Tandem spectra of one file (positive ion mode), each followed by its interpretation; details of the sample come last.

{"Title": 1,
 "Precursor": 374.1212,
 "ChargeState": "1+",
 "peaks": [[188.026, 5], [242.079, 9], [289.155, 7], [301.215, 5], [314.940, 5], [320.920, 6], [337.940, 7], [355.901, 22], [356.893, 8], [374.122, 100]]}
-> No confident match or formula. Retention time: 0.7 min.

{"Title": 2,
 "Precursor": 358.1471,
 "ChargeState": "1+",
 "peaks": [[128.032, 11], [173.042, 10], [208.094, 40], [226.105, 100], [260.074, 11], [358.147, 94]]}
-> C14H25NNaO8+; most likely C14H25NO8 as [M+Na]+. No structure assigned. Retention time: 0.6 min.
Peaks:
- m/z 128.032 C3H7NNaO3+
- m/z 173.042 C5H10NaO5+
- m/z 208.094 C9H15NNaO3+
- m/z 226.105 C9H17NNaO4+
- m/z 260.074 C8H15NNaO7+
- m/z 358.147 C14H25NNaO8+ (precursor)
Candidates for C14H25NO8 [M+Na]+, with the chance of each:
- CCCCCC(=O)NC(COC1OCC(O)C(O)C1O)C(=O)O (in silico) (10%)
- none of these (90%)

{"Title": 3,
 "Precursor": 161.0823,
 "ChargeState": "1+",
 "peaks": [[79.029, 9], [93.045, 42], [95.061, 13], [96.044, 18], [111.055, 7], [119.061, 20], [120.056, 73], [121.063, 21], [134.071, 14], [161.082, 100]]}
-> The ion is C8H9N4+. Retention time: 0.5 min.
Peaks:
- m/z 79.029 C4H3N2+
- m/z 93.045 C5H5N2+
- m/z 95.061 C5H7N2+
- m/z 119.061 C7H7N2+
- m/z 120.056 C6H6N3+
- m/z 121.063 C6H7N3+•
- m/z 134.071 C7H8N3+
- m/z 161.082 C8H9N4+ (precursor)

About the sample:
Acquired on: Q Exactive
Method: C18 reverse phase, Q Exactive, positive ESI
Run type: blank
Title: Lab ETNP 2017 and 2018
Accession: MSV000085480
